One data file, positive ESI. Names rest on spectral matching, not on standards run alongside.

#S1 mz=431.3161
76.0396 | 19,
81.0701 | 23 (C6H9+),
86.0966 | 16,
93.0700 | 14 (C7H9+),
95.0856 | 38 (C7H11+),
105.0701 | 15 (C8H9+),
107.0853 | 20 (C8H11+),
109.1015 | 24 (C8H13+),
119.0860 | 17 (C9H11+),
121.1012 | 19 (C9H13+),
133.1011 | 16 (C10H13+),
145.1013 | 19 (C11H13+),
147.1172 | 26 (C11H15+),
149.1328 | 16 (C11H17+),
159.1168 | 42 (C12H15+),
161.1326 | 39 (C12H17+),
162.1127 | 16,
173.1324 | 30 (C13H17+),
175.1485 | 18 (C13H19+),
185.1324 | 15 (C14H17+),
199.1492 | 13 (C15H19+),
213.1642 | 17 (C16H21+),
241.1956 | 13 (C18H25+),
255.2107 | 16 (C19H27+),
395.2941 | 33 (C27H39O2+ loss of 2 H2O),
413.3052 | 100 (C27H41O3+ loss of H2O),
414.3067 | 14,
431.3175 | 24 (C27H43O4+ (precursor))
Result: Level 4: C27H43O4+. Retention 4.3 min.

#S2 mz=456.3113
56.0500 | 7 (C3H6N+),
74.0603 | 26 (C3H8NO+),
81.0701 | 9 (C6H9+),
95.0856 | 10 (C7H11+),
102.0551 | 31 (C4H8NO2+),
107.0856 | 11 (C8H11+),
119.0856 | 7 (C9H11+),
120.0656 | 100 (C4H10NO3+),
121.1013 | 8 (C9H13+),
133.1014 | 6 (C10H13+),
145.1017 | 9 (C11H13+),
149.0967 | 6 (C10H13O+),
159.1174 | 9 (C12H15+),
199.1488 | 10 (C15H19+),
202.1073 | 13 (C9H16NO4+),
209.1328 | 28 (C16H17+),
211.1485 | 9 (C16H19+),
213.1636 | 11 (C16H21+),
223.1485 | 6 (C17H19+),
225.1639 | 9 (C17H21+),
227.1438 | 21 (C16H19O+),
227.1791 | 10 (C17H23+),
229.1583 | 7 (C16H21O+),
295.2422 | 7 (C22H31+),
319.2426 | 34 (C24H31+),
337.2531 | 69 (C24H33O+),
338.2574 | 9,
456.3114 | 42 (C28H42NO4+ (precursor))
Result: The ion is C28H42NO4+. Likely class: Steroids and steroid derivatives. Confidence 0.98. Retention 4.4 min.

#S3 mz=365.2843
81.0702 | 4 (C6H9+),
83.0858 | 5 (C6H11+),
95.0857 | 23 (C7H11+),
107.0856 | 8 (C8H11+),
109.1010 | 8 (C8H13+),
119.0856 | 8 (C9H11+),
138.0552 | 18,
145.1009 | 5 (C11H13+),
147.1167 | 5 (C11H15+),
157.1012 | 8 (C12H13+),
159.1172 | 9 (C12H15+),
168.0658 | 5,
171.1167 | 9 (C13H15+),
185.1321 | 10 (C14H17+),
197.1324 | 8 (C15H17+),
211.1484 | 8 (C16H19+),
213.1636 | 10 (C16H21+),
223.1478 | 5 (C17H19+),
237.1635 | 8 (C18H21+),
239.1792 | 12 (C18H23+),
251.1792 | 9 (C19H23+),
253.1948 | 10 (C19H25+),
265.1939 | 10,
279.2106 | 4 (C21H27+ loss of C5H10O),
283.2057 | 4 (C20H27O+ loss of C6H10),
307.2426 | 8 (C23H31+ loss of C3H6O),
347.2735 | 45 (C26H35+ loss of H2O),
365.2839 | 100 (C26H37O+ (precursor))
Result: The ion is C26H37O+. Confidence 0.95. Retention 4.4 min.
Ranked candidates: Inecalcitol, CC(CC#CC(C)(C)O)C1CCC2C(=CC=C3CC(O)CC(O)C3)CCCC21C as [M+H-2H2O]+ (9%); C=C(C)C1CCC23CC=CC4C(C5(O)CCCC5)CCC42C=CC(C)=C3C1 as [M+H]+ (7%); CC(=O)CCCC(C)C1CCC2C3=CC=C4CC(O)CC(O)C4(C)C3CCC21C as [M+H-2H2O]+ (5%); not listed (79%)

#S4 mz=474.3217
74.0604 | 21 (C3H8NO+),
81.0702 | 6 (C6H9+),
102.0551 | 31 (C4H8NO2+),
107.0857 | 11 (C8H11+),
109.1013 | 7 (C8H13+),
120.0657 | 100 (C4H10NO3+),
157.1016 | 6 (C12H13+),
159.1176 | 8 (C12H15+),
171.1172 | 5 (C13H15+),
183.1175 | 5 (C14H15+),
199.1481 | 9 (C15H19+),
202.1076 | 13 (C9H16NO4+),
209.1331 | 24 (C16H17+),
211.1486 | 7 (C16H19+),
213.1638 | 12 (C16H21+),
225.1644 | 8 (C17H21+),
227.1442 | 14 (C16H19O+),
227.1794 | 9 (C17H23+),
229.1590 | 6 (C16H21O+),
295.2060 | 6 (C21H27O+),
295.2425 | 5 (C22H31+),
299.1389 | 12,
319.2422 | 37,
337.2530 | 66 (C24H33O+),
338.2566 | 7,
456.3111 | 53 (C28H42NO4+ loss of H2O),
457.3150 | 9,
474.3205 | 20 (C28H44NO5+ (precursor))
Result: The ion is C28H44NO5+. Likely class: Steroids and steroid derivatives. Confidence 1.00. Retention 4.4 min.

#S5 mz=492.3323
72.0813 | 19 (C4H10N+),
74.0604 | 25 (C3H8NO+),
86.0966 | 57 (C5H12N+),
95.0857 | 6 (C7H11+),
102.0553 | 37 (C4H8NO2+),
107.0857 | 12 (C8H11+),
110.0714 | 12,
120.0657 | 100 (C4H10NO3+),
147.1166 | 6 (C11H15+),
159.1166 | 6 (C12H15+),
172.0718 | 6,
199.1484 | 11 (C15H19+),
202.1070 | 14 (C9H16NO4+),
209.1330 | 29 (C16H17+),
213.1638 | 15 (C16H21+),
225.1639 | 11 (C17H21+),
227.1432 | 23 (C16H19O+),
241.1586 | 5 (C17H21O+),
293.2268 | 5,
317.2278 | 12,
319.2417 | 33,
335.2358 | 29,
337.2527 | 67,
338.2562 | 6,
456.2515 | 5,
456.3110 | 57 (C28H42NO4+ loss of 2 H2O),
465.2509 | 11,
474.3219 | 6 (C28H44NO5+ loss of H2O)
Result: The ion is C28H46NO6+. Likely class: Steroids and steroid derivatives. Confidence 1.00. Retention 4.4 min.

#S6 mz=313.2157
81.0702 | 14 (C6H9+),
85.0650 | 12 (C5H9O+),
95.0857 | 17 (C7H11+),
101.0598 | 6 (C5H9O2+),
107.0857 | 7 (C8H11+),
109.1014 | 8 (C8H13+),
119.0857 | 79 (C9H11+),
121.1015 | 6 (C9H13+),
131.0855 | 9 (C10H11+),
133.1014 | 72 (C10H13+),
137.0962 | 7 (C9H13O+),
145.1014 | 34 (C11H13+),
147.1180 | 9 (C11H15+),
157.1015 | 46 (C12H13+),
159.1172 | 41 (C12H15+),
171.1171 | 78 (C13H15+),
172.1208 | 6,
173.1327 | 22 (C13H17+),
181.1231 | 7 (C11H17O2+),
183.1168 | 11 (C14H15+),
185.1327 | 25 (C14H17+),
187.1484 | 7 (C14H19+),
197.1327 | 9 (C15H17+),
199.1486 | 28 (C15H19+),
213.1648 | 13 (C16H21+),
277.1950 | 8 (C21H25+ loss of 2 H2O),
295.2057 | 7 (C21H27O+ loss of H2O),
313.2164 | 100 (C21H29O2+ (precursor))
Result: Best ion formula, uncertain: C21H29O2+. Confidence 0.81. Retention 4.4 min.

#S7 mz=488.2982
86.0965 | 1,
98.0212 | 1 (C2H5NNaO2+),
395.2567 | 1 (C24H36NaO3+ loss of C2H7NO3),
413.2668 | 10 (C24H38NaO4+ loss of C2H5NO2),
414.2699 | 1,
452.2773 | 1,
470.2882 | 9 (C26H41NNaO5+ loss of H2O),
471.2936 | 1,
488.2989 | 100 (C26H43NNaO6+ (precursor))
Result: Neutral formula C26H43NO6 ([M+Na]+); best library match glycocholic acid, SMILES CC(CCC(=O)NCC(=O)O)C1CCC2C3C(O)CC4CC(O)CCC4(C)C3CC(O)C12C. (Lipids and lipid-like molecules / Steroids and steroid derivatives). Retention 4.5 min.

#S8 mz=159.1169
55.9349 | 7,
67.0546 | 2 (C5H7+ loss of C7H8),
72.9374 | 1,
81.0701 | 1 (C6H9+ loss of C6H6),
88.9687 | 1,
90.9478 | 1,
91.0545 | 2 (C7H7+ loss of C5H8),
102.0913 | 2,
105.0700 | 5 (C8H9+ loss of C4H6),
107.9507 | 1,
115.0546 | 1 (C9H7+ loss of C3H8),
117.0700 | 10 (C9H9+ loss of C3H6),
117.9593 | 2,
119.0855 | 3 (C9H11+ loss of C3H4),
125.9612 | 2,
128.9509 | 5,
129.0701 | 2 (C10H9+ loss of C2H6),
130.0782 | 2,
131.0858 | 17 (C10H11+ loss of C2H4),
132.0895 | 1,
135.9454 | 3,
135.9704 | 1,
143.0847 | 1,
144.0936 | 11 (C11H12+•),
146.9616 | 5,
153.9561 | 3,
157.1016 | 2,
159.1171 | 100 (C12H15+ (precursor))
Result: The ion is C12H15+. Confidence 1.00. Retention 4.5 min.
Ranked candidates for C12H16O [M+H-H2O]+: 4,6-dimethyl-1,2,3,4-tetrahydronaphthalen-1-ol, Cc1ccc2c(c1)C(C)CCC2O (9%); 1,6-dimethyl-3,4-dihydro-2H-naphthalen-1-ol, Cc1ccc2c(c1)CCCC2(C)O (9%); 4,5-dimethyl-1,2,3,4-tetrahydronaphthalen-1-ol, Cc1cccc2c1C(C)CCC2O (5%); 2,2,5-trimethyl-1,3-dihydroinden-1-ol, Cc1ccc2c(c1)CC(C)(C)C2O (3%); not listed (74%)

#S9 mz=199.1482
56.9651 | 2,
72.0356 | 1,
72.0812 | 1,
74.0967 | 8,
79.0544 | 1 (C6H7+),
81.0704 | 1 (C6H9+),
93.0699 | 2 (C7H9+),
105.0698 | 5 (C8H9+ loss of C7H10),
107.0857 | 1 (C8H11+ loss of C7H8),
119.0859 | 2 (C9H11+ loss of C6H8),
129.0702 | 2 (C10H9+ loss of C5H10),
131.0859 | 2 (C10H11+ loss of C5H8),
133.1007 | 1 (C10H13+ loss of C5H6),
143.0859 | 16 (C11H11+ loss of C4H8),
145.1006 | 2 (C11H13+ loss of C4H6),
157.1017 | 23 (C12H13+ loss of C3H6),
170.1089 | 1,
171.1169 | 8 (C13H15+ loss of C2H4),
181.1017 | 1,
184.1252 | 1,
199.1484 | 100 (C15H19+ (precursor))
Result: The ion is C15H19+. Confidence 1.00. Retention 4.5 min.

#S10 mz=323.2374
81.0699 | 6 (C6H9+),
93.0701 | 4 (C7H9+),
95.0855 | 7 (C7H11+),
143.0856 | 5 (C11H11+),
157.1013 | 6 (C12H13+),
159.1172 | 5 (C12H15+),
167.0704 | 5,
169.1013 | 40 (C13H13+),
171.1172 | 18 (C13H15+),
185.1331 | 10 (C14H17+),
195.1172 | 23 (C15H15+),
197.1324 | 6 (C15H17+),
209.1326 | 4 (C16H17+),
211.1481 | 3,
213.1276 | 93 (C15H17O+),
214.1308 | 8,
223.1487 | 7 (C17H19+),
227.1440 | 10 (C16H19O+ loss of C7H12),
237.1643 | 3,
241.1588 | 7 (C17H21O+ loss of C6H10),
249.1631 | 6,
263.1804 | 3,
267.1756 | 3,
279.2108 | 46 (C21H27+ loss of C2H4O),
281.2274 | 9 (C21H29+ loss of C2H2O),
305.2261 | 34 (C23H29+ loss of H2O),
306.2301 | 5,
323.2372 | 100 (C23H31O+ (precursor))
Result: Best ion formula, uncertain: C23H31O+. Confidence 0.69. Retention 4.5 min.

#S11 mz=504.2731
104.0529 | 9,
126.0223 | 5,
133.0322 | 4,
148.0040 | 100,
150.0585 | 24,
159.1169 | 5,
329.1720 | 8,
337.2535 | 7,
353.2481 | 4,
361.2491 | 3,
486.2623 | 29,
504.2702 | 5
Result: Not annotated. Retention 4.5 min.

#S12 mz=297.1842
55.0546 | 3 (C4H7+),
81.0700 | 3 (C6H9+),
95.0856 | 5 (C7H11+),
101.0598 | 2,
123.0804 | 3 (C8H11O+),
155.0857 | 5 (C12H11+),
157.1014 | 3 (C12H13+),
168.0933 | 3,
169.1013 | 38 (C13H13+),
170.1045 | 3,
181.1013 | 8 (C14H13+),
183.1169 | 12 (C14H15+),
195.1173 | 6 (C15H15+),
196.1248 | 60 (C15H16+•),
197.1322 | 19 (C15H17+),
209.1325 | 2 (C16H17+ loss of C4H8O2),
219.1174 | 3 (C17H15+ loss of C3H10O2),
223.1484 | 2,
235.1479 | 6 (C18H19+ loss of C2H6O2),
237.1641 | 6 (C18H21+ loss of C2H4O2),
246.1406 | 2,
251.1798 | 4 (C19H23+ loss of CH2O2),
261.1641 | 21 (C20H21+ loss of 2 H2O),
262.1674 | 2,
279.1744 | 15 (C20H23O+ loss of H2O),
297.1849 | 100 (C20H25O2+ (precursor))
Result: The ion is C20H25O2+. Confidence 0.98. Retention 4.5 min.

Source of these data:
Source: Mus musculus
Mass spectrometer: Q Exactive
Method: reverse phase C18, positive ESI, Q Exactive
Extract: methanol-water (1:1)
Title: ABX 3D Mouse Plates 1-16
Tags: 3DMouse
